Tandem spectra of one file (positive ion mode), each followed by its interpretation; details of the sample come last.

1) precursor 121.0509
MAJOR: m/z 94.0399 [C4H4N3+ (HCN lost)],121.0506 [precursor]
MINOR: m/z 40.0185 [C2H2N+ (C3H3N3 lost)],43.0298,52.0185 [C3H2N+ (C2H3N3 lost)],67.0291 [C3H3N2+ (C2H2N2 lost)]
Interpretation: [M+H]+ of Purine (C5H4N4); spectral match. n1cnc2[nH]cnc2c1. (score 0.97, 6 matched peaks).

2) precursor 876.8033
MAJOR: m/z 575.5013 [C37H67O4+],577.5176 [C37H69O4+],603.5329 [C39H71O4+],876.7989 [precursor]
MINOR: m/z 263.2378,313.2731,339.2842,576.5020,578.5212,579.5338 [C37H71O4+],580.5330,604.5375,605.5510 [C39H73O4+],859.7649
Interpretation: Level 3: TG 52:2 | C55H102O6 | [M+NH4]+. Sum composition; the individual chains are not resolved.

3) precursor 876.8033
MAJOR: m/z 577.5176 [C37H69O4+],603.5331 [C39H71O4+],876.7968 [precursor]
MINOR: m/z 57.0693,263.2367,265.2479,313.2736,575.5015 [C37H67O4+],576.5039,578.5225,579.5326 [C37H71O4+],580.5375,604.5336,605.5434
Interpretation: Level 3: TG 52:2 | C55H102O6 | [M+NH4]+.

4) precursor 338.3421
MAJOR: m/z 43.0546,55.0540 [C4H7+],57.0702 [C4H9+],69.0699 [C5H9+],71.0859 [C5H11+],81.0694 [C6H9+],83.0853 [C6H11+],86.0602 [C4H8NO+],95.0850 [C7H11+],97.1008 [C7H13+],100.0757 [C5H10NO+],114.0918 [C6H12NO+],123.1163 [C9H15+],149.1322 [C11H17+ (C11H27NO lost)]
Interpretation: C22H43NO, [M+H]+: FA 22:1 amide or an isomer (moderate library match).

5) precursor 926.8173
MAJOR: m/z 203.1789 [C15H23+],287.2366 [C20H31O+],605.5493 [C39H73O4+],625.5193 [C41H69O4+],627.5331 [C41H71O4+],926.8157 [precursor]
MINOR: m/z 269.2255 [C20H29+],339.2910,341.3031 [C21H41O3+],579.5350 [C37H71O4+],606.5502,653.5479 [C43H73O4+],909.7892 [C59H105O6+ (NH3 lost)],910.7972
Interpretation: Level 3: TG 56:5 | C59H104O6 | [M+NH4]+.

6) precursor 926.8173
MAJOR: m/z 203.1791 [C15H23+],269.2264 [C20H29+],287.2367 [C20H31O+],605.5495 [C39H73O4+],625.5183 [C41H69O4+],627.5342 [C41H71O4+],909.7856 [C59H105O6+ (NH3 lost)],926.8128 [precursor]
MINOR: m/z 57.0706 [C4H9+],339.2890 [C21H39O3+],341.3046 [C21H41O3+],606.5526,628.5331,653.5526
Interpretation: Lipid: TG 56:5 (C59H104O6, [M+NH4]+).

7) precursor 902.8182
MAJOR: m/z 603.5350 [C39H71O4+]
MINOR: m/z 604.5373,902.8159 [precursor]
Interpretation: [M+NH4]+ of TG 54:3, C57H104O6 (rule-based lipid annotation). Only the total of carbons and double bonds is known.

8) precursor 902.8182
MAJOR: m/z 603.5347 [C39H71O4+]
MINOR: m/z 604.5370,902.8162 [precursor]
Interpretation: Level 3: TG 54:3 | C57H104O6 | [M+NH4]+.

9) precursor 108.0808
MAJOR: m/z 67.0544 [C5H7+ (C2H3N lost)],108.0808 [precursor]
MINOR: m/z 41.0384 [C3H5+ (C4H5N lost)],42.0346 [C2H4N+ (C5H6 lost)],53.0367,65.0385 [C5H5+ (C2H5N lost)],79.0536 [C6H7+ (CH3N lost)],80.0483,81.0562,92.0486 [C6H6N+ (CH4 lost)],93.0582 [C6H7N+•]
Interpretation: C7H9N, seen as [M+H]+. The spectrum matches 2,6-Dimethylpyridine, Cc1cccc(C)n1 (MSI level 2). No standard was run, so an isomer is possible. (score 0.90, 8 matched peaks).

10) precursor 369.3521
MAJOR: m/z 57.0701 [C4H9+],69.0696 [C5H9+],71.0859 [C5H11+],81.0696 [C6H9+],83.0855 [C6H11+],95.0855 [C7H11+],97.1010 [C7H13+],109.1009 [C8H13+],135.1168 [C10H15+],147.1165 [C11H15+],149.1319 [C11H17+],161.1321 [C12H17+],175.1478 [C13H19+ (C14H26 lost)],369.3517 [precursor]
Interpretation: The ion is C27H45+. Confidence 1.00.

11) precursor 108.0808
MAJOR: m/z 67.0547 [C5H7+ (C2H3N lost)],108.0801 [precursor]
MINOR: m/z 41.0394 [C3H5+ (C4H5N lost)],42.0349,53.0397,56.0484,65.0392 [C5H5+ (C2H5N lost)],66.0438,68.0506,77.0394,80.0508,81.0571,92.0490 [C6H6N+ (CH4 lost)],93.0570 [C6H7N+•]
Interpretation: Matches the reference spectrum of 2,6-Dimethylpyridine. Formula C7H9N, ion [M+H]+, structure Cc1cccc(C)n1. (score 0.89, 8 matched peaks).

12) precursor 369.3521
MAJOR: m/z 81.0696 [C6H9+],83.0852 [C6H11+],95.0850 [C7H11+],109.1012 [C8H13+],135.1162 [C10H15+],147.1167 [C11H15+],149.1321 [C11H17+],161.1320 [C12H17+],175.1474 [C13H19+ (C14H26 lost)],369.3502 [precursor]
MINOR: m/z 57.0697 [C4H9+],123.1167 [C9H15+],215.1788 [C16H23+ (C11H22 lost)],243.2110 [C18H27+ (C9H18 lost)]
Interpretation: The ion is C27H45+. Likely class: Steroids and steroid derivatives. Confidence 1.00.

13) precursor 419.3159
MAJOR: m/z 57.0700 [C4H9+],71.0857 [C5H11+],85.1011 [C6H13+],149.0229 [C8H5O3+]
MINOR: m/z 43.0546 [C3H7+],127.1466,150.0269,234.0703,368.7992
Interpretation: Level 2: Bis(3,5,5-trimethylhexyl) phthalate | C26H42O4 | [M+H]+ | CC(CCOC(=O)c1ccccc1C(=O)OCCC(C)CC(C)(C)C)CC(C)(C)C Stereochemistry is not determined. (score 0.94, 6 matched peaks).

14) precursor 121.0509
MAJOR: m/z 67.0291 [C3H3N2+ (C2H2N2 lost)],94.0399 [C4H4N3+ (HCN lost)],121.0509 [precursor]
MINOR: m/z 43.0294,52.0181 [C3H2N+ (C2H3N3 lost)],65.0383,77.0136 [C4HN2+ (CH4N2 lost)]
Interpretation: Neutral formula C5H4N4 ([M+H]+); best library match Purine, SMILES [nH]1cnc2cncnc12. Regioisomers cannot be ruled out by MS2. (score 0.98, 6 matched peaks).

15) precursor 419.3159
MAJOR: m/z 57.0699 [C4H9+],71.0854 [C5H11+],85.1011 [C6H13+],149.0233 [C8H5O3+]
MINOR: m/z 43.0547 [C3H7+],46.0663,72.0893,86.1051,142.9805,150.0269,280.8231,327.7981,368.8004,369.8059
Interpretation: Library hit: Bis(3,5,5-trimethylhexyl) phthalate; C26H42O4; [M+H]+; CC(CCOC(=O)c1ccccc1C(=O)OCCC(C)CC(C)(C)C)CC(C)(C)C. Regioisomers cannot be ruled out by MS2. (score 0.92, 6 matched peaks).

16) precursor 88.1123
MAJOR: m/z 41.0389 [C3H5+ (C2H9N lost)],43.0548 [C3H7+ (C2H7N lost)],46.0655 [C2H8N+ (C3H6 lost)],60.0813 [C3H10N+ (C2H4 lost)]
MINOR: m/z 44.0501 [C2H6N+ (C3H8 lost)],55.9357,55.9576,58.0651 [C3H8N+ (C2H6 lost)],59.9313,88.1115 [precursor]
Interpretation: Ion formula probably C5H14N+. Confidence 0.89.

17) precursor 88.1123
MAJOR: m/z 41.0388 [C3H5+ (C2H9N lost)],43.0547 [C3H7+ (C2H7N lost)],46.0654 [C2H8N+ (C3H6 lost)]
MINOR: m/z 44.0498 [C2H6N+ (C3H8 lost)],55.9348,55.9561,56.0585,58.0650 [C3H8N+ (C2H6 lost)],60.0804 [C3H10N+ (C2H4 lost)],72.9981,88.1118 [precursor]
Interpretation: C5H14N+; most likely C5H13N as [M+H]+. No structure assigned. Confidence 0.89.
Candidates for C5H13N [M+H]+, with the chance of each: N-ethylpropan-1-amine, CCCNCC, p=0.16 | N,N-dimethylpropan-1-amine, CCCN(C)C, p=0.08 | N-ethylpropan-2-amine, CCNC(C)C, p=0.04 | methanidyl-methyl-propan-2-ylazanium, [CH2-][NH+](C)C(C)C, p=0.03 | something else, p=0.69

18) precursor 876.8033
MAJOR: m/z 577.5175 [C37H69O4+],579.5355 [C37H71O4+],603.5334 [C39H71O4+],876.7985 [precursor]
MINOR: m/z 85.1010,95.0861 [C7H11+],265.2526 [C18H33O+],551.5086,575.5041 [C37H67O4+],576.5071,578.5195,604.5380,605.5471 [C39H73O4+]
Interpretation: [M+NH4]+ of TG 52:2, C55H102O6 (rule-based lipid annotation). Only the total of carbons and double bonds is known.

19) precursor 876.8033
MAJOR: m/z 575.5024 [C37H67O4+],577.5184 [C37H69O4+],579.5355 [C37H71O4+],603.5323 [C39H71O4+],876.7957 [precursor]
MINOR: m/z 55.0543,85.1020 [C6H13+],339.1084,576.5031,578.5191,580.5350,604.5367,605.5461,859.7773
Interpretation: Level 3: TG 52:2 | C55H102O6 | [M+NH4]+. Sum composition; the individual chains are not resolved.

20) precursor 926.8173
MAJOR: m/z 203.1801 [C15H23+],287.2366 [C20H31O+],605.5494 [C39H73O4+],625.5172 [C41H69O4+],627.5330 [C41H71O4+],926.8137 [precursor]
MINOR: m/z 175.1474 [C13H19+],189.1628 [C14H21+],269.2261 [C20H29+],339.2893 [C21H39O3+],341.3042 [C21H41O3+],606.5494,909.7859 [C59H105O6+ (NH3 lost)],910.7863 [C58H104NO6+ (CH4 lost)]
Interpretation: Level 3: TG 56:5 | C59H104O6 | [M+NH4]+.

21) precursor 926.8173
MAJOR: m/z 203.1790 [C15H23+],287.2369 [C20H31O+],605.5493 [C39H73O4+],625.5184 [C41H69O4+],627.5334 [C41H71O4+],926.8153 [precursor]
MINOR: m/z 269.2262 [C20H29+],341.3045 [C21H41O3+],606.5524,626.5237,628.5338,653.5477 [C43H73O4+],909.7863 [C59H105O6+ (NH3 lost)],910.7905
Interpretation: Lipid: TG 56:5 (C59H104O6, [M+NH4]+). Sum composition; the individual chains are not resolved.

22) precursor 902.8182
MAJOR: m/z 603.5346 [C39H71O4+]
MINOR: m/z 604.5369,902.8162 [precursor]
Interpretation: triacylglycerol; TG 54:3; C57H104O6; [M+NH4]+. Only the total of carbons and double bonds is known.

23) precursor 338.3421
MAJOR: m/z 43.0546,57.0704 [C4H9+],69.0699 [C5H9+],71.0848 [C5H11+],81.0697 [C6H9+],83.0860 [C6H11+],85.1017 [C6H13+],86.0602 [C4H8NO+],95.0859 [C7H11+],97.1020 [C7H13+],100.0761 [C5H10NO+],114.0916 [C6H12NO+],121.1011 [C9H13+]
MINOR: m/z 135.1171 [C10H15+]
Interpretation: [M+H]+ of C22H43NO. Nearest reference: FA 22:1 amide; the fit is partial.

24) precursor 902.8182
MAJOR: m/z 603.5347 [C39H71O4+]
MINOR: m/z 604.5372,902.8151 [precursor]
Interpretation: triacylglycerol; TG 54:3; C57H104O6; [M+NH4]+.

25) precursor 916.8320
MAJOR: m/z 916.8299 [precursor]
MINOR: m/z 367.3381,473.1616,552.2631,590.7230,603.5312,604.5324,629.5210,646.6522,715.5822,780.5582,814.4471,870.9792,899.8011 [C58H107O6+ (NH3 lost)]
Interpretation: triacylglycerol; TG 55:3; C58H106O6; [M+NH4]+. Only the total of carbons and double bonds is known.

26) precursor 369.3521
MAJOR: m/z 57.0701 [C4H9+],81.0700 [C6H9+],83.0860 [C6H11+],95.0855 [C7H11+],97.1007 [C7H13+],109.1012 [C8H13+],121.1010 [C9H13+],123.1164 [C9H15+],135.1168 [C10H15+],147.1167 [C11H15+],149.1323 [C11H17+],161.1324 [C12H17+],175.1482 [C13H19+ (C14H26 lost)],369.3509 [precursor]
Interpretation: The ion is C27H45+. Confidence 1.00.

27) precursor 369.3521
MAJOR: m/z 57.0699 [C4H9+],81.0696 [C6H9+],95.0858 [C7H11+],109.1009 [C8H13+],135.1166 [C10H15+],147.1169 [C11H15+],149.1327 [C11H17+],161.1327 [C12H17+],175.1476 [C13H19+ (C14H26 lost)],369.3509 [precursor]
MINOR: m/z 83.0851 [C6H11+],97.1006 [C7H13+],123.1163 [C9H15+],243.2109 [C18H27+ (C9H18 lost)]
Interpretation: The ion is C27H45+. Likely class: Steroids and steroid derivatives. Confidence 1.00.

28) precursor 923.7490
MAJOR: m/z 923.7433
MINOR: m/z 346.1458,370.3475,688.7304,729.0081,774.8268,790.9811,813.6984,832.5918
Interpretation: No confident match or formula.

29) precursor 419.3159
MAJOR: m/z 57.0697 [C4H9+],71.0858 [C5H11+],85.1013 [C6H13+],149.0225 [C8H5O3+]
MINOR: m/z 43.0544 [C3H7+],72.0892,150.0271,157.0984,167.0334 [C8H7O4+]
Interpretation: Putatively Bis(3,5,5-trimethylhexyl) phthalate (C26H42O4, [M+H]+): CC(CCOC(=O)c1ccccc1C(=O)OCCC(C)CC(C)(C)C)CC(C)(C)C Isomers are not excluded. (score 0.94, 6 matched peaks).

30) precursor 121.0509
MAJOR: m/z 94.0398 [C4H4N3+ (HCN lost)],121.0503 [precursor]
MINOR: m/z 43.0293,52.0184 [C3H2N+ (C2H3N3 lost)],65.0380,67.0291 [C3H3N2+ (C2H2N2 lost)]
Interpretation: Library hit: Purine; C5H4N4; [M+H]+; c1ncc2nc[nH]c2n1. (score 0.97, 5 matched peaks).

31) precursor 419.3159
MAJOR: m/z 57.0701 [C4H9+],71.0855 [C5H11+],85.1007 [C6H13+],149.0233 [C8H5O3+]
MINOR: m/z 43.0548 [C3H7+],72.0890,86.1052,150.0259,167.0347,230.8853,280.8155,283.8015
Interpretation: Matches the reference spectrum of Bis(3,5,5-trimethylhexyl) phthalate. Formula C26H42O4, ion [M+H]+, structure C(C(C)CCOC(=O)c1ccccc1C(=O)OCCC(C)CC(C)(C)C)C(C)(C)C. Regioisomers cannot be ruled out by MS2. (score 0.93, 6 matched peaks).

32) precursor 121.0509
MAJOR: m/z 94.0399 [C4H4N3+ (HCN lost)],121.0507 [precursor]
MINOR: m/z 52.0185 [C3H2N+ (C2H3N3 lost)],59.9305,65.0397,67.0293 [C3H3N2+ (C2H2N2 lost)],92.9003
Interpretation: Purine, C5H4N4, [M+H]+, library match (level 2). SMILES c1ncc2nc[nH]c2n1. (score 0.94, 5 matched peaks).

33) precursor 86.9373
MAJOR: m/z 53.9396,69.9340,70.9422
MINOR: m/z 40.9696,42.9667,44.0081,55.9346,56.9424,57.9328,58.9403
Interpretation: Unassigned.

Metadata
Source: Homo sapiens
Instrument: 6545 Q-TOF LC/MS
Dose: 10 uL injection
Dataset: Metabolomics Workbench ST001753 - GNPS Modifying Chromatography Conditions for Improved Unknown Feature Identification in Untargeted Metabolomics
